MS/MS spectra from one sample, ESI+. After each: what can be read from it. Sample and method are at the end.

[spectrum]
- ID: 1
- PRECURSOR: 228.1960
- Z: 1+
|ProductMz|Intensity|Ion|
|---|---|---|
|81.0701|40|C6H9+|
|83.0857|38|C6H11+|
|85.0649|6|C5H9O+|
|91.0542|6|C7H7+|
|93.0701|14|C7H9+|
|95.0856|100|C7H11+|
|97.0650|9|C6H9O+|
|97.1014|26|C7H13+|
|105.0700|7|C8H9+|
|107.0858|9|C8H11+|
|109.1013|66|C8H13+|
|111.0805|11|C7H11O+|
|119.0857|19|C9H11+|
|121.1012|5|C9H13+|
|123.0807|5|C8H11O+|
|123.1169|8|C9H15+|
|133.1014|23|C10H13+ (C3H13NO2 lost)|
|135.1169|5|C10H15+ (C3H11NO2 lost)|
|137.0963|12||
|147.1169|12|C11H15+ (C2H11NO2 lost)|
|149.1329|7|C11H17+ (C2H9NO2 lost)|
|151.1119|5|C10H15O+ (C3H11NO lost)|
|151.1483|9|C11H19+ (C2H7NO2 lost)|
|175.1484|62|C13H19+ (2 H2O + NH3 lost)|
|193.1589|26|C13H21O+ (H2O + NH3 lost)|
|211.0970|7||
|211.1691|10|C13H23O2+ (NH3 lost)|
|228.1967|10|precursor|
-> The ion is C13H26NO2+. Class: Fatty Acyls. Retention 542 s.

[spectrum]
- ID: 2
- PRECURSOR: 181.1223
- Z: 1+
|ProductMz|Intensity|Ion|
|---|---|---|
|79.0545|2|C6H7+|
|81.0701|3|C6H9+|
|93.0701|5|C7H9+ (C4H8O2 lost)|
|95.0857|7|C7H11+ (C4H6O2 lost)|
|107.0857|14|C8H11+ (C3H6O2 lost)|
|109.1012|1|C8H13+ (C3H4O2 lost)|
|111.0804|1||
|116.0019|1||
|116.9721|1||
|119.0857|2|C9H11+ (C2H6O2 lost)|
|121.0648|2|C8H9O+ (C3H8O lost)|
|121.1013|10|C9H13+ (C2H4O2 lost)|
|123.0804|3|C8H11O+ (C3H6O lost)|
|125.0598|3|C7H9O2+ (C4H8 lost)|
|135.0808|2||
|135.1169|25|C10H15+ (CH2O2 lost)|
|137.1323|1|C10H17+ (CO2 lost)|
|139.0754|5|C8H11O2+ (C3H6 lost)|
|145.1014|6|C11H13+ (2 H2O lost)|
|153.1278|2|C10H17O+ (CO lost)|
|163.0758|1||
|163.1119|20|C11H15O+ (H2O lost)|
|181.1225|100|precursor|
-> Putatively Dihydroactinidiolide (C11H16O2, [M+H]+): C1CC(C)(C)C2=CC(=O)OC2(C)C1. Compound class: Benzofurans. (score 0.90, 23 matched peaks). Retention 544 s.

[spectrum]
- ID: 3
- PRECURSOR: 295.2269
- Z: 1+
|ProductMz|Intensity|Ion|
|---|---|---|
|79.0544|12|C6H7+|
|81.0701|22|C6H9+|
|83.0857|12|C6H11+|
|85.1014|12|C6H13+|
|91.0543|7|C7H7+|
|93.0700|21|C7H9+|
|95.0492|11|C6H7O+|
|95.0856|23|C7H11+|
|97.1013|19|C7H13+|
|98.0601|8||
|99.0806|12|C6H11O+|
|105.0700|9|C8H9+|
|107.0856|18|C8H11+|
|109.1013|20|C8H13+|
|113.0961|11|C7H13O+|
|119.0855|9|C9H11+|
|121.1013|15|C9H13+|
|125.0963|19|C8H13O+|
|133.1012|11|C10H13+|
|135.1170|11|C10H15+|
|147.1170|9|C11H15+|
|151.1118|14|C10H15O+|
|161.1322|8|C12H17+|
|165.1276|20|C11H17O+|
|189.1121|19||
|277.2165|75|C18H29O2+ (H2O lost)|
|278.2118|20||
|295.2270|100|precursor|
-> The ion is C18H31O3+. Retention 545 s.

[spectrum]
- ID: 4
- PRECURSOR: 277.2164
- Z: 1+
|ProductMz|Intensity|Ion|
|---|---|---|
|81.0701|15|C6H9+|
|93.0701|17|C7H9+|
|107.0856|16|C8H11+|
|119.0859|13|C9H11+|
|121.1014|16|C9H13+|
|133.1013|14|C10H13+|
|135.1173|19|C10H15+|
|145.1016|15|C11H13+|
|147.1171|12|C11H15+|
|149.0966|13|C10H13O+|
|157.1015|17||
|159.1171|16|C12H15+|
|161.0963|12|C11H13O+|
|171.1167|18||
|173.1325|14|C13H17+|
|175.1122|13|C12H15O+|
|179.1074|14|C11H15O2+ (C7H14 lost)|
|185.1325|13||
|189.1272|14|C13H17O+ (C5H12O lost)|
|217.1230|16||
|221.1176|19||
|230.9558|20||
|231.1382|30||
|235.1695|100|C15H23O2+ (C3H6 lost)|
|259.1334|20||
|259.1695|16||
|259.2061|15|C18H27O+ (H2O lost)|
|277.2161|45|precursor|
-> The ion is C18H29O2+. Retention 545 s.

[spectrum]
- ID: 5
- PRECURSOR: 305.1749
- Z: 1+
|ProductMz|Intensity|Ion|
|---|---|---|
|95.0855|15|C7H11+|
|107.0855|21|C8H11+|
|119.0855|16|C9H11+|
|121.1014|16|C9H13+|
|131.0856|14|C10H11+|
|133.1013|18|C10H13+|
|135.0802|14|C9H11O+|
|145.1013|16|C11H13+|
|157.1016|26|C12H13+|
|159.1171|36|C12H15+|
|161.0967|18|C11H13O+|
|171.1169|17|C13H15+|
|173.1324|14|C13H17+|
|175.1121|20|C12H15O+|
|185.1329|21|C14H17+|
|187.1116|15|C13H15O+|
|189.0914|17|C12H13O2+|
|199.1483|22|C15H19+|
|203.1066|15|C13H15O2+|
|213.1641|13|C16H21+ (C2H4O4 lost)|
|231.1379|16|C15H19O2+ (C3H6O2 lost)|
|241.1597|27|C17H21O+ (CH2O2 + H2O lost)|
|245.1532|23|C16H21O2+ (C2H4O2 lost)|
|259.1690|45|C17H23O2+ (CH2O2 lost)|
|269.1533|19|C18H21O2+ (2 H2O lost)|
|287.1284|19||
|287.1643|56|C18H23O3+ (H2O lost)|
|305.1743|100|precursor|
-> The ion is C18H25O4+. Retention 546 s.

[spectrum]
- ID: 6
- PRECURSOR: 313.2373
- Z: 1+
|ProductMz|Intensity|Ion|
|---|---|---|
|79.0545|12|C6H7+|
|81.0701|21|C6H9+|
|85.1014|88|C6H13+|
|91.0542|13|C7H7+|
|93.0699|16|C7H9+|
|95.0856|28|C7H11+|
|97.1013|9|C7H13+|
|99.0804|10|C6H11O+|
|105.0698|11|C8H9+|
|107.0857|15|C8H11+|
|109.1015|8|C8H13+|
|113.0962|100|C7H13O+|
|119.0854|8|C9H11+|
|121.1012|32|C9H13+|
|125.0963|7|C8H13O+|
|131.0857|7|C10H11+|
|135.1171|8|C10H15+|
|139.1118|14|C9H15O+|
|141.1274|11|C9H17O+|
|147.1169|15|C11H15+|
|149.0962|18|C10H13O+|
|155.1069|10|C9H15O2+|
|165.1276|25|C11H17O+|
|167.1067|15|C10H15O2+|
|183.1383|12|C11H19O2+|
|277.2163|34|C18H29O2+ (2 H2O lost)|
|295.2270|52|C18H31O3+ (H2O lost)|
|313.2383|8|precursor|
-> The ion is C18H33O4+. Retention 548 s.
Chance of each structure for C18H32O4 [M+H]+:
10,12-dioxooctadecanoic acid, CCCCCCC(=O)CC(=O)CCCCCCCCC(=O)O: 13%
other: 87%

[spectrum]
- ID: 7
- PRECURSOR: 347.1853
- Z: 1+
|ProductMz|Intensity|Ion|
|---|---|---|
|93.0701|9|C7H9+|
|95.0857|8|C7H11+|
|107.0857|9|C8H11+|
|109.0652|7|C7H9O+|
|119.0856|9|C9H11+|
|145.1015|9|C11H13+|
|157.1009|7|C12H13+|
|171.1168|10|C13H15+|
|173.1327|8|C13H17+|
|201.1279|7|C14H17O+|
|205.1224|7|C13H17O2+|
|223.1471|7||
|237.1635|7|C18H21+|
|245.1164|9||
|255.1747|7|C18H23O+ (C2H4O4 lost)|
|269.1540|13|C18H21O2+ (C2H6O3 lost)|
|273.1846|8|C18H25O2+ (C2H2O3 lost)|
|283.1327|8|C18H19O3+ (C2H8O2 lost)|
|283.1693|22|C19H23O2+ (CH2O2 + H2O lost)|
|291.1230|11|C16H19O5+ (C4H8 lost)|
|301.1438|7|C18H21O4+ (C2H6O lost)|
|301.1799|22|C19H25O3+ (CH2O2 lost)|
|311.1645|16|C20H23O3+ (2 H2O lost)|
|314.8652|8||
|329.1392|9||
|329.1750|34|C20H25O4+ (H2O lost)|
|329.2108|7||
|347.1845|100|precursor|
-> The ion is C20H27O5+. Retention 549 s.

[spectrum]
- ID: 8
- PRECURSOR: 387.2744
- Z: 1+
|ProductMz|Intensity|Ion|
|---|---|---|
|79.0546|18|C6H7+|
|81.0700|46|C6H9+|
|85.1013|48|C6H13+|
|93.0701|37|C7H9+|
|95.0857|51|C7H11+|
|97.0650|19|C6H9O+|
|97.1012|17|C7H13+|
|107.0856|30|C8H11+|
|109.1014|27|C8H13+|
|113.0962|42|C7H13O+|
|119.0859|24|C9H11+|
|121.1014|70|C9H13+|
|133.1019|20|C10H13+|
|139.1119|41|C9H15O+|
|147.1169|25|C11H15+|
|149.0955|22|C10H13O+|
|157.1014|19|C12H13+|
|161.1327|22|C12H17+|
|165.1278|24|C11H17O+|
|277.2169|100|C18H29O2+|
|281.1530|19||
|295.2276|36|C18H31O3+ (C3H8O3 lost)|
|323.1633|24||
|341.1748|20||
|351.2546|20||
|369.1690|30||
|369.2073|27||
|369.2673|19||
-> The ion is C21H39O6+. Retention 549 s.

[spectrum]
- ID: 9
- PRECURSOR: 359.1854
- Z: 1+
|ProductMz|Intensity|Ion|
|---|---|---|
|95.0855|11|C7H11+|
|107.0855|11|C8H11+|
|109.0650|6|C7H9O+|
|109.1007|9|C8H13+|
|115.0869|10||
|119.0860|9|C9H11+|
|133.1016|10|C10H13+|
|143.0856|7|C11H11+|
|145.1012|7|C11H13+|
|149.0962|7|C10H13O+|
|157.1012|12|C12H13+|
|171.1169|13|C13H15+|
|183.1169|11|C14H15+|
|195.1185|7||
|199.1121|8|C14H15O+|
|217.1225|8|C14H17O2+|
|225.1283|9|C16H17O+|
|225.1634|8|C17H21+|
|226.2162|8||
|281.1523|7||
|295.1701|13|C20H23O2+ (CH2O2 + H2O lost)|
|299.1625|8||
|313.1801|16|C20H25O3+ (CH2O2 lost)|
|323.1647|14|C21H23O3+ (2 H2O lost)|
|341.1386|10||
|341.1745|24|C21H25O4+ (H2O lost)|
|341.2103|8||
|359.1842|100|precursor|
-> The ion is C21H27O5+. Possibly formed in the source. Retention 551 s.

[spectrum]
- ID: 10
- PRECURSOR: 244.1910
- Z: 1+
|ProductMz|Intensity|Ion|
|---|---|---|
|81.0701|10|C6H9+|
|83.0857|11|C6H11+|
|93.0699|8|C7H9+|
|95.0856|8|C7H11+|
|97.0648|6|C6H9O+|
|107.0857|8|C8H11+|
|109.1011|4|C8H13+|
|111.0806|6|C7H11O+|
|121.1012|7|C9H13+|
|125.0962|4|C8H13O+|
|133.1014|8|C10H13+|
|135.1170|6|C10H15+|
|149.1327|31|C11H17+ (C2H9NO3 lost)|
|159.1172|7|C12H15+ (CH11NO3 lost)|
|166.1592|22|C11H20N+ (C2H6O3 lost)|
|167.1432|15|C11H19O+ (C2H7NO2 lost)|
|173.1327|7|C13H17+ (H9NO3 lost)|
|184.1699|6|C11H22NO+ (C2H4O2 lost)|
|191.1431|4|C13H19O+ (2 H2O + NH3 lost)|
|191.1794|4||
|194.1539|4|C12H20NO+ (CH6O2 lost)|
|209.1539|15|C13H21O2+ (H2O + NH3 lost)|
|212.1647|100|C12H22NO2+ (CH4O lost)|
|227.1645|7|C13H23O3+ (NH3 lost)|
-> The ion is C13H26NO3+. Class: Fatty Acyls. Retention 554 s.

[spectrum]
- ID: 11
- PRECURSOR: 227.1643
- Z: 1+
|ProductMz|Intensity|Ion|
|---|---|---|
|79.0546|7|C6H7+|
|81.0701|22|C6H9+|
|83.0857|8|C6H11+|
|90.9769|10||
|91.0544|22|C7H7+|
|93.0700|17|C7H9+|
|95.0857|20|C7H11+|
|97.0649|21|C6H9O+|
|100.1122|20||
|105.0700|14|C8H9+|
|107.0857|28|C8H11+|
|109.0650|12|C7H9O+|
|111.0806|17|C7H11O+|
|117.0701|8|C9H9+|
|121.1015|12|C9H13+|
|125.0962|25|C8H13O+|
|131.0859|21|C10H11+ (C3H12O3 lost)|
|133.1013|100|C10H13+ (C3H10O3 lost)|
|145.1012|12|C11H13+ (C2H10O3 lost)|
|147.1173|9|C11H15+ (C2H8O3 lost)|
|149.1324|19|C11H17+ (C2H6O3 lost)|
|151.1123|9|C10H15O+ (C3H8O2 lost)|
|163.1485|19|C12H19+ (CH2O2 + H2O lost)|
|167.1432|7|C11H19O+ (C2H4O2 lost)|
|173.1327|86|C13H17+ (3 H2O lost)|
|191.1432|38|C13H19O+ (2 H2O lost)|
|209.1534|79|C13H21O2+ (H2O lost)|
|227.1654|7|precursor|
-> The ion is C13H23O3+. Retention 555 s.

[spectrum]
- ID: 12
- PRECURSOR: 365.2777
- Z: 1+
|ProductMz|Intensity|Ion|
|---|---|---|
|126.0527|47|C4H9NNaO2+|
|240.2325|32|C15H30NO+|
|262.2145|44|C15H29NNaO+|
|307.2724|62|C17H36N2NaO+ (C2H2O2 lost)|
|365.2780|100|precursor|
-> [M+Na]+ of C19H38N2O3: Lauramidopropyl betaine, CCCCCCCCCCCC(=O)NCCC[N+](C)(C)CC(=O)[O-], or an isomer much like it. Class: Carboxylic acids and derivatives. Retention 556 s.
Chance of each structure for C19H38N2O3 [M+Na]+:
Lauramidopropyl betaine, CCCCCCCCCCCC(=O)NCCC[N+](C)(C)CC(=O)[O-]: 94%
other: 6%

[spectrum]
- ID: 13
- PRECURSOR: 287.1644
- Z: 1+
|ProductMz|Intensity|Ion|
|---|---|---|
|81.0704|12|C6H9+|
|83.0493|14|C5H7O+|
|107.0857|10|C8H11+|
|119.0853|10|C9H11+|
|121.1012|10|C9H13+|
|145.1014|17|C11H13+|
|157.1013|12|C12H13+|
|159.1172|15|C12H15+|
|161.0956|23|C11H13O+|
|171.1170|17|C13H15+|
|173.1327|10|C13H17+|
|183.1171|10|C14H15+|
|185.1322|10|C14H17+|
|199.1119|12|C14H15O+ (C4H8O2 lost)|
|199.1483|12|C15H19+ (C3H4O3 lost)|
|203.1070|11|C13H15O2+ (C5H8O lost)|
|203.1436|19|C14H19O+ (C4H4O2 lost)|
|213.1283|12|C15H17O+ (C3H6O2 lost)|
|223.1483|10|C17H19+ (CH2O2 + H2O lost)|
|227.1072|11|C15H15O2+ (C3H8O lost)|
|227.1432|13|C16H19O+ (C2H4O2 lost)|
|241.1223|13|C16H17O2+ (C2H6O lost)|
|241.1580|22|C17H21O+ (CH2O2 lost)|
|245.1539|16|C16H21O2+ (C2H2O lost)|
|259.1704|12|C17H23O2+ (CO lost)|
|269.1177|17||
|269.1543|32|C18H21O2+ (H2O lost)|
|287.1641|100|precursor|
-> The ion is C18H23O3+. Retention 559 s.
Chance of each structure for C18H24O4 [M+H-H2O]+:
CC(C=CC1(O)C(C)=C(C2CC2)C(=O)CC1(C)C)=CC(=O)O: 10%
C=CCC1=C(C)C(O)(C=CC(C)=CC(=O)O)C(C)(C)CC1=O: 3%
other: 87%

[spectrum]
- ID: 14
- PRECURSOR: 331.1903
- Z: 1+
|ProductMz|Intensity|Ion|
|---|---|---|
|95.0856|12|C7H11+|
|107.0858|9|C8H11+|
|121.1013|9|C9H13+|
|133.1015|9|C10H13+|
|149.0968|7|C10H13O+|
|157.1012|9|C12H13+|
|159.0811|8|C11H11O+|
|159.1171|10|C12H15+|
|171.1173|11|C13H15+|
|173.0961|8|C12H13O+|
|183.1174|9|C14H15+|
|197.1325|7|C15H17+|
|209.1343|7||
|215.1076|8|C14H15O2+|
|225.1276|8|C16H17O+|
|229.1228|10|C15H17O2+|
|239.1439|7|C17H19O+ (C3H8O3 lost)|
|253.1590|9|C18H21O+ (C2H6O3 lost)|
|257.1907|7|C18H25O+ (C2H2O3 lost)|
|267.1394|8||
|267.1737|13|C19H23O+ (CH2O2 + H2O lost)|
|271.1698|8|C18H23O2+ (C2H4O2 lost)|
|285.1494|12|C18H21O3+ (C2H6O lost)|
|285.1857|20|C19H25O2+ (CH2O2 lost)|
|295.1691|7|C20H23O2+ (2 H2O lost)|
|313.1434|15||
|313.1804|33|C20H25O3+ (H2O lost)|
|331.1895|100|precursor|
-> The ion is C20H27O4+. Retention 560 s.

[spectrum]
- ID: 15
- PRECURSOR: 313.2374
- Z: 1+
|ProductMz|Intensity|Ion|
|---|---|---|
|79.0544|12|C6H7+|
|81.0701|29|C6H9+|
|85.1014|83|C6H13+|
|91.0544|23|C7H7+|
|93.0700|26|C7H9+|
|95.0855|45|C7H11+|
|97.1015|9|C7H13+|
|99.0807|15|C6H11O+|
|105.0699|17|C8H9+|
|107.0856|21|C8H11+|
|109.1012|11|C8H13+|
|113.0962|100|C7H13O+|
|119.0858|16|C9H11+|
|121.1012|46|C9H13+|
|133.1016|11|C10H13+|
|135.1168|12|C10H15+|
|139.1117|17|C9H15O+|
|141.1276|10|C9H17O+|
|147.1169|25|C11H15+|
|149.0960|18|C10H13O+|
|151.1117|12|C10H15O+|
|165.1277|24|C11H17O+|
|167.1070|11|C10H15O2+|
|253.0861|12||
|277.2167|43|C18H29O2+ (2 H2O lost)|
|281.0810|17||
|295.2271|35|C18H31O3+ (H2O lost)|
|313.2381|14|precursor|
-> The ion is C18H33O4+. Retention 570 s.

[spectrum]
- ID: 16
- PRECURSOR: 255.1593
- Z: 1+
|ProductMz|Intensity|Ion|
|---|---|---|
|95.0857|7|C7H11+|
|109.1013|19|C8H13+|
|125.0962|4|C8H13O+|
|137.0962|6|C9H13O+|
|139.0753|10|C8H11O2+|
|141.0005|7||
|149.1328|12|C11H17+|
|151.1485|11|C11H19+|
|158.0275|6||
|167.1435|7|C11H19O+ (C3H4O3 lost)|
|191.1436|5|C13H19O+ (CH2O2 + H2O lost)|
|193.1591|5|C13H21O+ (CH2O3 lost)|
|195.1381|100|C12H19O2+ (C2H4O2 lost)|
|255.1586|16|precursor|
-> The ion is C14H23O4+. Retention 573 s.

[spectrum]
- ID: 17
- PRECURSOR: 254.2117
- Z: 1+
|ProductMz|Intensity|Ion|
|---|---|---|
|79.0545|8|C6H7+|
|81.0701|16|C6H9+|
|83.0857|15|C6H11+|
|85.1012|6|C6H13+|
|93.0699|9|C7H9+|
|95.0856|32|C7H11+|
|97.1013|12|C7H13+|
|100.0758|5|C5H10NO+|
|107.0856|11|C8H11+|
|109.1013|27|C8H13+|
|110.0966|5|C7H12N+|
|111.0806|5|C7H11O+|
|111.1167|6|C8H15+|
|121.1014|19|C9H13+|
|124.1123|9|C8H14N+|
|135.1168|17|C10H15+|
|138.1277|13|C9H16N+|
|149.1326|6|C11H17+|
|152.1434|18|C10H18N+|
|166.1590|6|C11H20N+ (C4H8O2 lost)|
|191.1797|14|C14H23+ (CH5NO2 lost)|
|201.1642|5|C15H21+ (2 H2O + NH3 lost)|
|208.2062|49|C14H26N+ (CH2O2 lost)|
|209.1904|7|C14H25O+ (CH3NO lost)|
|218.1902|8|C15H24N+ (2 H2O lost)|
|226.2169|7|C14H28NO+ (CO lost)|
|236.2007|7|C15H26NO+ (H2O lost)|
|254.2118|100|precursor|
-> The ion is C15H28NO2+. Retention 576 s.

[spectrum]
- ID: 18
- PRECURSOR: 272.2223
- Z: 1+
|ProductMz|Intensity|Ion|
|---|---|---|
|81.0700|7|C6H9+|
|83.0857|5|C6H11+|
|95.0856|13|C7H11+|
|107.0857|4|C8H11+|
|109.1013|11|C8H13+|
|121.1013|7|C9H13+|
|135.1169|8|C10H15+|
|138.1277|6|C9H16N+|
|152.1436|7|C10H18N+|
|166.1594|4|C11H20N+|
|191.1799|9|C14H23+ (CH7NO3 lost)|
|195.1382|12|C12H19O2+ (C3H11NO lost)|
|208.2062|22|C14H26N+ (CH2O2 + H2O lost)|
|209.1902|5|C14H25O+ (CH5NO2 lost)|
|218.1909|4|C15H24N+ (3 H2O lost)|
|226.2167|5|C14H28NO+ (CH2O2 lost)|
|236.2007|5|C15H26NO+ (2 H2O lost)|
|254.2118|100|C15H28NO2+ (H2O lost)|
|255.1591|5||
-> Ion C15H30NO3+, likely [M+H]+ of C15H29NO3; structure open. Retention 577 s.
Chance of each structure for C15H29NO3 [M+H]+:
15-amino-15-oxopentadecanoic acid, NC(=O)CCCCCCCCCCCCCC(=O)O (in silico): 16%
other: 84%

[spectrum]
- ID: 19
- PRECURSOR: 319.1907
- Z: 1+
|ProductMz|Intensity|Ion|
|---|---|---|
|95.0857|18|C7H11+|
|105.0701|16|C8H9+|
|107.0856|22|C8H11+|
|109.1014|16|C8H13+|
|119.0859|17|C9H11+|
|121.1012|16|C9H13+|
|131.0857|16|C10H11+|
|157.1015|21|C12H13+|
|159.1167|17|C12H15+|
|171.1167|21|C13H15+|
|173.1325|17|C13H17+|
|185.1330|20|C14H17+|
|199.1122|16|C14H15O+|
|213.1278|17|C15H17O+|
|213.1637|21|C16H21+|
|227.1430|14|C16H19O+ (C3H8O3 lost)|
|241.1224|20|C16H17O2+ (C3H10O2 lost)|
|241.1594|17|C17H21O+ (C2H6O3 lost)|
|255.1384|14|C17H19O2+ (C2H8O2 lost)|
|255.1752|31|C18H23O+ (CH2O2 + H2O lost)|
|259.1334|19|C16H19O3+ (C3H8O lost)|
|259.1698|16|C17H23O2+ (C2H4O2 lost)|
|273.1508|27||
|273.1843|44|C18H25O2+ (CH2O2 lost)|
|283.1696|20|C19H23O2+ (2 H2O lost)|
|301.1441|35||
|301.1801|70|C19H25O3+ (H2O lost)|
|319.1900|100|precursor|
-> The ion is C19H27O4+. Retention 580 s.

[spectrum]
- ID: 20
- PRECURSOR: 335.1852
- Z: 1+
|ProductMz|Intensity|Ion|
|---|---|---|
|95.0856|13|C7H11+|
|107.0857|14|C8H11+|
|109.1014|12|C8H13+|
|119.0858|13|C9H11+|
|121.1011|15|C9H13+|
|123.1171|10|C9H15+|
|133.1014|12|C10H13+|
|145.1018|16|C11H13+|
|157.1015|13|C12H13+|
|159.1171|12|C12H15+|
|161.0963|11|C11H13O+|
|171.1172|11|C13H15+|
|173.0959|17|C12H13O+|
|173.1326|11|C13H17+|
|189.1277|11|C13H17O+|
|215.1431|13|C15H19O+|
|219.1023|13|C13H15O3+|
|233.1169|19|C14H17O3+|
|271.1692|23|C18H23O2+ (CH2O2 + H2O lost)|
|271.2042|26||
|275.1641|11|C17H23O3+ (C2H4O2 lost)|
|289.1805|15|C18H25O3+ (CH2O2 lost)|
|289.2164|24||
|299.1648|17|C19H23O3+ (2 H2O lost)|
|299.2007|11||
|317.1754|28|C19H25O4+ (H2O lost)|
|317.2113|12||
|335.1840|100|precursor|
-> The ion is C19H27O5+. Retention 580 s.

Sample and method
Source given for the study: environmental samples
Instrument: Q Exactive
Sample: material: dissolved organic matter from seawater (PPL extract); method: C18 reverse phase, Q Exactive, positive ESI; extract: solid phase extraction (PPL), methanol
Project: Lab ETNP 2017 and 2018
Keywords: DOM, marine metabolomes
